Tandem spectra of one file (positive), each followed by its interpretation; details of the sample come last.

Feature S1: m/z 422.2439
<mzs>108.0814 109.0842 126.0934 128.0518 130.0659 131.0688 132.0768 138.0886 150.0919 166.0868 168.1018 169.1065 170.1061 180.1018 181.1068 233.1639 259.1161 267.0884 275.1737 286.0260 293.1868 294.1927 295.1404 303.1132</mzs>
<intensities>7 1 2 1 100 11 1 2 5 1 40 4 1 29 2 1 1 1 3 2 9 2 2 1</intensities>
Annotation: Likely formula C25H31N3O3 ([M+H]+, ion C25H32N3O3+). (p = 0.90). Observed at 7.0 min.
Annotated peaks: 108.0814 C7H10N+ | 130.0659 C9H8N+ | 150.0919 C9H12NO+ | 168.1018 C9H14NO2+ | 180.1018 C10H14NO2+ | 293.1868 C16H25N2O3+

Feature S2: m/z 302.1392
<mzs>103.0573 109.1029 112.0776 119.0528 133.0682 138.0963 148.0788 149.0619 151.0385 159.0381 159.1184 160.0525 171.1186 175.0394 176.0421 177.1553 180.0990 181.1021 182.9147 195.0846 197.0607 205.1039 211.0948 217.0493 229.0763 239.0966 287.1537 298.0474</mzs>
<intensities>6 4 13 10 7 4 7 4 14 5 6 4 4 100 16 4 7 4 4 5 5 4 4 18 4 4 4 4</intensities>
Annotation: Composition C17H20NO4+; not identified further. (p = 0.96). Observed at 6.8 min.
Annotated peaks: 151.0385 C8H7O3+ | 159.1184 C12H15+ | 171.1186 C13H15+ | 175.0394 C10H7O3+ | 197.0607 C13H9O2+ | 217.0493 C12H9O4+

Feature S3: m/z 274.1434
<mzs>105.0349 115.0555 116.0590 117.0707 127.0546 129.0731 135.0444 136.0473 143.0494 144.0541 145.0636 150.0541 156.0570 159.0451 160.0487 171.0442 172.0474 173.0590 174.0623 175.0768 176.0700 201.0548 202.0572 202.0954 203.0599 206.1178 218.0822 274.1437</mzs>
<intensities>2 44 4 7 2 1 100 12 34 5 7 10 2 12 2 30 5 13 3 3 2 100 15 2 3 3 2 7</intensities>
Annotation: Neutral formula C16H19NO3 ([M+H]+); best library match Piperlonguminine, SMILES CC(C)CNC(=O)C=CC=Cc1ccc2c(c1)OCO2. Observed at 7.4 min.
Annotated peaks: 105.0349 C7H5O+ | 115.0555 C9H7+ | 117.0707 C9H9+ | 127.0546 C10H7+ | 135.0444 C8H7O2+ | 143.0494 C10H7O+ | 150.0541 C8H8NO2+ | 159.0451 C10H7O2+ | 171.0442 C11H7O2+ | 173.0590 C11H9O2+ from *C=CC=Cc1ccc2c(c1)OCO2 | 201.0548 C12H9O3+ from *C(=O)C=CC=Cc1ccc2c(c1)OCO2 | 206.1178 C12H16NO2+ | 218.0822 C12H12NO3+ from *NC(=O)C=CC=Cc1ccc2c(c1)OCO2 | 274.1437 precursor

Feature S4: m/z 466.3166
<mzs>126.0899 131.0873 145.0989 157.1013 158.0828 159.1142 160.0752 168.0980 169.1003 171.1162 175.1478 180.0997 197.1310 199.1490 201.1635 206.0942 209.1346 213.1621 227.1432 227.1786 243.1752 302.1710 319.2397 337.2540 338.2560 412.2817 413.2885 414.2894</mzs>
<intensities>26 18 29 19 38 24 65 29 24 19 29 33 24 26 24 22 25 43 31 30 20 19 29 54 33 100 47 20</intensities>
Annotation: glycocholic acid, CC(CCC(=O)NCC(=O)O)C1CCC2C3C(O)CC4CC(O)CCC4(C)C3CC(O)C12C or a close isomer (C26H43NO6, [M+H]+). (p = 0.98). Observed at 6.5 min.
Annotated peaks: 157.1013 C12H13+ | 158.0828 C7H12NO3+ | 160.0752 C10H10NO+ | 169.1003 C13H13+ | 171.1162 C13H15+ | 175.1478 C13H19+ | 199.1490 C15H19+ | 201.1635 C15H21+ | 206.0942 C12H14O3+• | 209.1346 C16H17+ | 227.1432 C16H19O+ | 227.1786 C17H23+ | 243.1752 C17H23O+ | 337.2540 C24H33O+ | 338.2560 C16H36NO6+ | 412.2817 C23H40O6+• | 413.2885 C23H41O6+
Structure candidates for C26H43NO6 [M+H]+, most likely first: glycocholic acid, CC(CCC(=O)NCC(=O)O)C1CCC2C3C(O)CC4CC(O)CCC4(C)C3CC(O)C12C, p=0.48 | CC(CCC(=O)NCC(=O)O)C1CCC2C3(O)CCC4CC(O)CCC4(C)C3CC(O)C12C, p=0.15 | CC(CCC(=O)O)C1CCC2C3C(O)CC4CC(O)CC(C(=O)CN)C4(C)C3CC(O)C12C, p=0.04 | not listed, p=0.33

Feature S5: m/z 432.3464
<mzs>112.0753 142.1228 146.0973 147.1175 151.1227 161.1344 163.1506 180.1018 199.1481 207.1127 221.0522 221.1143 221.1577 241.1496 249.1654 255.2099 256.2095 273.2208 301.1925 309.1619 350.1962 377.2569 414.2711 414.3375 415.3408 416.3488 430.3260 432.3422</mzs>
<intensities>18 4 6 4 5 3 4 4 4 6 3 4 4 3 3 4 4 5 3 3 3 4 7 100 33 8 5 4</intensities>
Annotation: Likely formula C27H45NO3 ([M+H]+, ion C27H46NO3+). Class: Steroids and steroid derivatives. (p = 0.92). Observed at 6.0 min.
Annotated peaks: 112.0753 C6H10NO+ | 146.0973 C10H12N+ | 147.1175 C11H15+ | 199.1481 C15H19+ | 255.2099 C19H27+ | 273.2208 C19H29O+ | 414.3375 C27H44NO2+
Structure candidates for C27H45NO3 [M+H]+, most likely first: CC1CNC2C(C)C3C(CC4C5CCC6CC(O)CCC6(C)C5CCC43C)OC2(O)C1, p=0.35 | CC1CNC2(CC1O)OC1CC3C4CCC5CC(O)CCC5(C)C4CCC3(C)C1C2C, p=0.06 | Peimine, CC1CCC2N(C1)CC1C3CC4C(CC(O)C5CC(O)CCC54C)C3CCC1C2(C)O, p=0.03 | not listed, p=0.56

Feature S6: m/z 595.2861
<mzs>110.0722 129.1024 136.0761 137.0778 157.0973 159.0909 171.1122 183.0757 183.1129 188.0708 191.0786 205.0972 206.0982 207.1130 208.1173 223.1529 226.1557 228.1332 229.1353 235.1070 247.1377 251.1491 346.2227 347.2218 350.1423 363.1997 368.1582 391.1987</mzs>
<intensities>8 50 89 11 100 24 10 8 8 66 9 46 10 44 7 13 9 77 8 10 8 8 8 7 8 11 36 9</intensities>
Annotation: Likely formula C30H38N6O7 ([M+H]+, ion C30H39N6O7+). Class: Polypeptides. (p = 0.96). Observed at 4.3 min.
Annotated peaks: 110.0722 C5H8N3+ | 129.1024 C6H13N2O+ | 136.0761 C8H10NO+ | 157.0973 C7H13N2O2+ | 159.0909 C10H11N2+ | 183.1129 C9H15N2O2+ | 188.0708 C11H10NO2+ | 191.0786 C5H11N4O4+ | 205.0972 C11H13N2O2+ | 207.1130 C11H15N2O2+ | 226.1557 C11H20N3O2+ | 350.1423 C21H20NO4+ | 363.1997 C13H27N6O6+ | 368.1582 C15H22N5O6+ | 391.1987 C19H27N4O5+

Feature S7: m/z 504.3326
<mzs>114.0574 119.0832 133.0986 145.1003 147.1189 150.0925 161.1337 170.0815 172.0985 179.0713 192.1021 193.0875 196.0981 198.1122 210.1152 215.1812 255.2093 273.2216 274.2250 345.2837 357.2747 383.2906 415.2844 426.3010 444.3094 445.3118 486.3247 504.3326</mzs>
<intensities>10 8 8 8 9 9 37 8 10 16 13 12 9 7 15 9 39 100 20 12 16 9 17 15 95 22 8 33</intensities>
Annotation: Likely formula C29H45NO6 ([M+H]+, ion C29H46NO6+). (p = 0.95). Observed at 6.4 min.
Annotated peaks: 150.0925 C9H12NO+ | 161.1337 C12H17+ | 170.0815 C8H12NO3+ | 172.0985 C8H14NO3+ | 179.0713 C10H11O3+ | 192.1021 C11H14NO2+ | 193.0875 C11H13O3+ | 196.0981 C10H14NO3+ | 198.1122 C10H16NO3+ | 215.1812 C16H23+ | 273.2216 C19H29O+ | 415.2844 C26H39O4+ | 426.3010 C27H40NO3+ | 444.3094 C27H42NO4+ | 486.3247 C29H44NO5+ | 504.3326 precursor
Structure candidates for C29H45NO6 [M+H]+, most likely first: CC(=O)OC1CC(C(=O)O)CNC12OC1CC3C4CCC5CC(O)CCC5(C)C4CCC3(C)C1C2C (in silico), p=0.11 | not listed, p=0.89

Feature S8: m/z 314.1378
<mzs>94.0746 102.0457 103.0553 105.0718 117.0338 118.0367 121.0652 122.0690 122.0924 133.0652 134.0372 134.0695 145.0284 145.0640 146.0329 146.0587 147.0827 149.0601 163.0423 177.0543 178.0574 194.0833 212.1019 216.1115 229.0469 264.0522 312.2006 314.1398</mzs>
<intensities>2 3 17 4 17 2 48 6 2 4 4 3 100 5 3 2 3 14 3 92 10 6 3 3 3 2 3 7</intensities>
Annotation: [M+H]+ of C18H19NO4. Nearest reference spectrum feruloyltyramine, O=C(C=Cc1ccc(O)c(OC)c1)NCCc1ccc(O)cc1; the fit is partial, so an isomer is as likely. Observed at 5.1 min.
Annotated peaks: 103.0553 C8H7+ | 117.0338 C8H5O+ | 121.0652 C8H9O+ | 145.0284 C9H5O2+ | 149.0601 C9H9O2+ | 177.0543 C10H9O3+ | 314.1398 precursor

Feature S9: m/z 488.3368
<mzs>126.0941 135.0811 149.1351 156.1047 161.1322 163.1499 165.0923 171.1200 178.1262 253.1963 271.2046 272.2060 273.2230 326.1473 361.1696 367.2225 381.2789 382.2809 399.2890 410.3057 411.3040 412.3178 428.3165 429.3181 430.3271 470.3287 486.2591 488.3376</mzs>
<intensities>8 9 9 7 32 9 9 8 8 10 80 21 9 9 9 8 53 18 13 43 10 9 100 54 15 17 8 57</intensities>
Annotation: Likely formula C29H45NO5 ([M+H]+, ion C29H46NO5+). Class: Steroids and steroid derivatives. (p = 0.94). Observed at 6.5 min.
Annotated peaks: 135.0811 C9H11O+ | 161.1322 C12H17+ | 165.0923 C10H13O2+ | 253.1963 C19H25+ | 271.2046 C19H27O+ | 273.2230 C19H29O+ | 381.2789 C26H37O2+ | 399.2890 C26H39O3+ | 410.3057 C27H40NO2+ | 428.3165 C27H42NO3+ | 470.3287 C29H44NO4+ | 488.3376 precursor

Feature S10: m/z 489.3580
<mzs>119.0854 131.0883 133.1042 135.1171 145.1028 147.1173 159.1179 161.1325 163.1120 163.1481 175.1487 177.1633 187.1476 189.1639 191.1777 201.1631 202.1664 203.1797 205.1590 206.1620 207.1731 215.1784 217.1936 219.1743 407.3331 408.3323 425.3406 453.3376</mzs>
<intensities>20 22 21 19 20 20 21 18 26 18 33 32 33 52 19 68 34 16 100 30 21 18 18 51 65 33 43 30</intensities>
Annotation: [M+H]+ of C30H48O5. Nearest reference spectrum euscaphic acid, CC1CCC2(C(=O)O)CCC3(C)C(=CCC4C5(C)CC(O)C(O)C(C)(C)C5CCC43C)C2C1(C)O; the fit is partial, so an isomer is as likely. Observed at 7.5 min.
Annotated peaks: 119.0854 C9H11+ | 135.1171 C10H15+ | 145.1028 C11H13+ | 147.1173 C11H15+ | 159.1179 C12H15+ | 161.1325 C12H17+ | 163.1120 C11H15O+ | 175.1487 C13H19+ | 177.1633 C13H21+ | 187.1476 C14H19+ | 189.1639 C14H21+ | 201.1631 C15H21+ | 205.1590 C14H21O+ | 219.1743 C15H23O+ | 407.3331 C29H43O+ | 425.3406 C29H45O2+ | 453.3376 C30H45O3+

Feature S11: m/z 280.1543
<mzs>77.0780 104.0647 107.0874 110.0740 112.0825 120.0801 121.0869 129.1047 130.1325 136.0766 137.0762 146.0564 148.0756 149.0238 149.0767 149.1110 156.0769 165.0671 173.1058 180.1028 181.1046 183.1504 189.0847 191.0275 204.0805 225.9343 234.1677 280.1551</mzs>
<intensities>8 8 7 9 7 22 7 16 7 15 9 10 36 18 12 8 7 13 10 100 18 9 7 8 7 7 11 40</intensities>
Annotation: Composition C15H22NO4+; not identified further. (p = 0.96). Observed at 2.7 min.
Annotated peaks: 120.0801 C8H10N+ | 121.0869 C5H13O3+ | 136.0766 C8H10NO+ | 148.0756 C9H10NO+ | 149.0238 C8H5O3+ | 180.1028 C10H14NO2+ | 280.1551 precursor

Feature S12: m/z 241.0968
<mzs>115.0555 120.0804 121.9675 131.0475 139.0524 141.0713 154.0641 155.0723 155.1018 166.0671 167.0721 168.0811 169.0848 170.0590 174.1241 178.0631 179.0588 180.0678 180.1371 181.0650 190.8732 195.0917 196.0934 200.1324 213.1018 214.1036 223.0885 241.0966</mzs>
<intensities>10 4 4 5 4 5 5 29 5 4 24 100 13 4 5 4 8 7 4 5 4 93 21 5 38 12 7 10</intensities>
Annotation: Likely formula C14H12N2O2 ([M+H]+, ion C14H13N2O2+). (p = 0.93). Observed at 3.7 min.
Annotated peaks: 115.0555 C9H7+ | 141.0713 C11H9+ | 155.0723 C11H9N+• | 167.0721 C12H9N+• | 168.0811 C12H10N+ | 181.0650 C13H9O+ | 195.0917 C13H11N2+ | 213.1018 C13H13N2O+ | 223.0885 C14H11N2O+ | 241.0966 precursor
Structure candidates for C14H12N2O2 [M+H]+, most likely first: 1-Ethyl-beta-carboline-3-carboxylic acid, CCc1nc(C(=O)O)cc2c1[nH]c1ccccc12, p=0.35 | not listed, p=0.65

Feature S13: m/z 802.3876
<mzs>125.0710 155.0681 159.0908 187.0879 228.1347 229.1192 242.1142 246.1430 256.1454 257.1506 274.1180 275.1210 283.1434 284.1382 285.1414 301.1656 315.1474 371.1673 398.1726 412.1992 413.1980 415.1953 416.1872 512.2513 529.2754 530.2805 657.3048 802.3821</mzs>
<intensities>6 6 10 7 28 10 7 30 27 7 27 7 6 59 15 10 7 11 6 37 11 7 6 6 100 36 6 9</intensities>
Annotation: Likely formula C40H51N9O9 ([M+H]+, ion C40H52N9O9+). (p = 0.91). Observed at 5.3 min.
Annotated peaks: 125.0710 C6H9N2O+ | 187.0879 C11H11N2O+ | 228.1347 C10H18N3O3+ | 256.1454 C15H18N3O+ | 802.3821 precursor
Structure candidates for C40H51N9O9 [M+H]+, most likely first: CC(C)C(NC(=O)C(CCC(N)=O)NC(=O)C(Cc1c[nH]c2ccccc12)NC(=O)C1CCCN1C(=O)C(Cc1c[nH]c2ccccc12)NC(=O)C(N)CO)C(=O)O (in silico), p=0.18 | not listed, p=0.82

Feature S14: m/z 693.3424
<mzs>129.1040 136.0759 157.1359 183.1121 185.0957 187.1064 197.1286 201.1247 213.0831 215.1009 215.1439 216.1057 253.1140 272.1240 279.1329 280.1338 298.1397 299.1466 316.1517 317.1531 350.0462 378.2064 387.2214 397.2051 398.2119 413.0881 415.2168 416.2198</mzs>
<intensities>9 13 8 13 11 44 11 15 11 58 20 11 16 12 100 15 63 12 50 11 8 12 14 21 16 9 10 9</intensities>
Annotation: Likely formula C32H48N6O11 ([M+H]+, ion C32H49N6O11+). (p = 0.93). Observed at 3.9 min.
Annotated peaks: 136.0759 C8H10NO+ | 185.0957 C13H13O+ | 197.1286 C10H17N2O2+ | 201.1247 C9H17N2O3+ | 213.0831 C4H13N4O6+ | 215.1009 C7H13N5O3+• | 215.1439 C15H19O+ | 253.1140 C7H17N4O6+ | 272.1240 C11H18N3O5+ | 298.1397 C13H20N3O5+ | 316.1517 C13H22N3O6+ | 378.2064 C24H28NO3+ | 398.2119 C15H32N3O9+ | 416.2198 C22H30N3O5+
Structure candidates for C32H48N6O11 [M+H]+, most likely first: CC(C)C(NC(=O)C(N)CC(=O)O)C(=O)NC(C(=O)NC(C(=O)N1CCCC1C(=O)NC(Cc1ccc(O)cc1)C(=O)O)C(C)C)C(C)O (in silico), p=0.20 | not listed, p=0.80

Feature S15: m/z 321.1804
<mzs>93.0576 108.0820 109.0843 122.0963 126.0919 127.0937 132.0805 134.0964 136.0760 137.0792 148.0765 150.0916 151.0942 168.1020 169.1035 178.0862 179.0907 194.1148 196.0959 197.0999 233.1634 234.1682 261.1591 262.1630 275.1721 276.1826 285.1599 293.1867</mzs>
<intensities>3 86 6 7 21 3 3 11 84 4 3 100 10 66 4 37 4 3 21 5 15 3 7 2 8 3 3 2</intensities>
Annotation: Likely formula C17H24N2O4 ([M+H]+, ion C17H25N2O4+). (p = 0.89). Observed at 5.1 min.
Annotated peaks: 108.0820 C7H10N+ | 122.0963 C8H12N+ | 126.0919 C7H12NO+ | 134.0964 C9H12N+ | 136.0760 C8H10NO+ | 150.0916 C9H12NO+ | 168.1020 C9H14NO2+ | 178.0862 C10H12NO2+ | 196.0959 C10H14NO3+ | 261.1591 C15H21N2O2+

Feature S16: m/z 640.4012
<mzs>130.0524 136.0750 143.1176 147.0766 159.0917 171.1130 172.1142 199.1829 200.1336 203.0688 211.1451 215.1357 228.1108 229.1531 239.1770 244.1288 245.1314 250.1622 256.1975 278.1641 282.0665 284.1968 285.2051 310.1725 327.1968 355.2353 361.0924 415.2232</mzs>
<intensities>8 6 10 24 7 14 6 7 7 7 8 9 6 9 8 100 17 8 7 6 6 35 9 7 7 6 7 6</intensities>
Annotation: Likely formula C30H53N7O8 ([M+H]+, ion C30H54N7O8+). (p = 0.93). Observed at 4.4 min.
Annotated peaks: 143.1176 C7H15N2O+ | 147.0766 C5H11N2O3+ | 159.0917 C10H11N2+ | 171.1130 C8H15N2O2+ | 203.0688 C8H7N6O+ | 211.1451 C11H19N2O2+ | 228.1108 C8H14N5O3+ | 239.1770 C13H23N2O2+ | 244.1288 C10H18N3O4+ | 250.1622 C7H20N7O3+ | 278.1641 C18H20N3+ | 284.1968 C14H26N3O3+ | 310.1725 C10H24N5O6+ | 327.1968 C21H27O3+

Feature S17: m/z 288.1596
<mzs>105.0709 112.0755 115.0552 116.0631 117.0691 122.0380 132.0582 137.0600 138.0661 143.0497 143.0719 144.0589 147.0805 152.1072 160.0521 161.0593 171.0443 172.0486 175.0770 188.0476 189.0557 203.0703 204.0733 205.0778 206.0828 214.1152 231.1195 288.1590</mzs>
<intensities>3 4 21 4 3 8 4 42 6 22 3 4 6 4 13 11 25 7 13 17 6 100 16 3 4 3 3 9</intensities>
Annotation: Composition C17H22NO3+; not identified further. (p = 1.00). Observed at 6.4 min.
Annotated peaks: 115.0552 C9H7+ | 137.0600 C8H9O2+ | 143.0497 C10H7O+ | 147.0805 C10H11O+ | 160.0521 C10H8O2+• | 161.0593 C10H9O2+ | 171.0443 C11H7O2+ | 175.0770 C11H11O2+ | 188.0476 C11H8O3+• | 189.0557 C11H9O3+ | 203.0703 C12H11O3+ | 288.1590 precursor

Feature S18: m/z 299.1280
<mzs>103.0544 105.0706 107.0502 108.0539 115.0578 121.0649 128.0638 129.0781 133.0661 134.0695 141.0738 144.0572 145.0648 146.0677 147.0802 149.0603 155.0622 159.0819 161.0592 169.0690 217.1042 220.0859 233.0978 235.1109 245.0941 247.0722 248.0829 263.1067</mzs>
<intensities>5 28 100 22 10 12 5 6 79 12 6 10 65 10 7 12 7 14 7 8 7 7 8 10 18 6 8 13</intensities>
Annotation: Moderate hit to Enterolactone, O=C1OCC(Cc2cccc(O)c2)C1Cc1cccc(O)c1; C18H18O4 as [M+H]+. The formula is firmer than the structure. Observed at 6.0 min.
Annotated peaks: 105.0706 C8H9+ | 107.0502 C7H7O+ | 121.0649 C8H9O+ | 133.0661 C9H9O+ | 145.0648 C10H9O+ | 147.0802 C10H11O+ | 149.0603 C9H9O2+ | 159.0819 C11H11O+ | 161.0592 C10H9O2+ | 233.0978 C17H13O+ | 235.1109 C17H15O+ | 263.1067 C18H15O2+

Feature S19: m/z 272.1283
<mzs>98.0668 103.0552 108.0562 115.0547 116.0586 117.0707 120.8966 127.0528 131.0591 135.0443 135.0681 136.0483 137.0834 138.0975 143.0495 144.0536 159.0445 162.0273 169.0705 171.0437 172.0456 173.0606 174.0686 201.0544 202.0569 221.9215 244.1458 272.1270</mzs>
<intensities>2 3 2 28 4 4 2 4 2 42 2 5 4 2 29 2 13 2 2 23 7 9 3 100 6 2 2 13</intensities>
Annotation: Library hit: Piperyline; C16H17NO3; [M+H]+; O=C(C=CC=Cc1ccc2c(c1)OCO2)N1CCCC1. Observed at 6.8 min.
Annotated peaks: 103.0552 C8H7+ | 115.0547 C9H7+ | 117.0707 C9H9+ | 135.0443 C8H7O2+ | 143.0495 C10H7O+ | 159.0445 C10H7O2+ | 171.0437 C11H7O2+ | 173.0606 C11H9O2+ from *C=CC=Cc1ccc2c(c1)OCO2 | 201.0544 C12H9O3+ from *C(=O)C=CC=Cc1ccc2c(c1)OCO2 | 272.1270 precursor

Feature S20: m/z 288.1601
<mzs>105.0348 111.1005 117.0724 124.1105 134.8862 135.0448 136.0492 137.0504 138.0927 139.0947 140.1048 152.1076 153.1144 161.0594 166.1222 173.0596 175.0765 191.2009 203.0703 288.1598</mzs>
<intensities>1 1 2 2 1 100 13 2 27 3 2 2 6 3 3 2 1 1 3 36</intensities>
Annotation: Putatively Piperanine (C17H21NO3, [M+H]+): O=C(C=CCCc1ccc2c(c1)OCO2)N1CCCCC1. Observed at 7.4 min.
Annotated peaks: 105.0348 C7H5O+ | 135.0448 C8H7O2+ methylenedioxybenzyl or methoxybenzoyl | 138.0927 C8H12NO+ from *C=CC(=O)N1CCCCC1 | 152.1076 C9H14NO+ from *CC=CC(=O)N1CCCCC1 | 161.0594 C10H9O2+ | 166.1222 C10H16NO+ from *CCC=CC(=O)N1CCCCC1 | 175.0765 C11H11O2+ from *C=CCCc1ccc2c(c1)OCO2 | 288.1598 precursor

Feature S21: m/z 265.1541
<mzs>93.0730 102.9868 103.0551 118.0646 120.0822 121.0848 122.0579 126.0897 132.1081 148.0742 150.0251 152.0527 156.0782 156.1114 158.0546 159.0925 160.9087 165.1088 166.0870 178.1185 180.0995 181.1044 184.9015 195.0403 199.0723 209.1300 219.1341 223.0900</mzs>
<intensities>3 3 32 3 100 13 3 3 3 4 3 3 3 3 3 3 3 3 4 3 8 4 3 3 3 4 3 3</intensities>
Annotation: Likely formula C14H20N2O3 ([M+H]+, ion C14H21N2O3+). (p = 0.97). Observed at 1.7 min.
Annotated peaks: 103.0551 C8H7+ | 120.0822 C8H10N+

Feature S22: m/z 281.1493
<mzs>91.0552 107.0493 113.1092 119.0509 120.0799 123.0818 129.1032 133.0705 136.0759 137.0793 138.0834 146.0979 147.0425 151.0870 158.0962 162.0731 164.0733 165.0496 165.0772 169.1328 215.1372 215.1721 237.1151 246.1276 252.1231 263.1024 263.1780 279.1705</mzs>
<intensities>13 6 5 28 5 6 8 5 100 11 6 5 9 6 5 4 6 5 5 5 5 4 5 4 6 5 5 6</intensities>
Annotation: Likely formula C14H20N2O4 ([M+H]+, ion C14H21N2O4+). (p = 0.98). Observed at 0.7 min.
Annotated peaks: 91.0552 C7H7+ | 107.0493 C7H7O+ | 120.0799 C8H10N+ | 123.0818 C8H11O+ | 129.1032 C6H13N2O+ | 136.0759 C8H10NO+ | 146.0979 C10H12N+ | 151.0870 C8H11N2O+ | 158.0962 C11H12N+ | 169.1328 C9H17N2O+ | 252.1231 C13H18NO4+
Structure candidates for C14H20N2O4 [M+H]+, most likely first: Tyrosyl-Valine, CC(C)C(NC(=O)C(N)Cc1ccc(O)cc1)C(=O)O, p=0.09 | 2-(5-aminopentanoylamino)-3-(4-hydroxyphenyl)propanoic acid, NCCCCC(=O)NC(Cc1ccc(O)cc1)C(=O)O, p=0.05 | Val-Tyr, CC(C)C(N)C(=O)NC(Cc1ccc(O)cc1)C(=O)O, p=0.04 | not listed, p=0.82

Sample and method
Organism: Homo sapiens
Instrument: maXis
Study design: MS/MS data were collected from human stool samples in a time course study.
Method: maXis instrument, MS/MS
Material: stool
Title: Human Stool Study from Human Stool
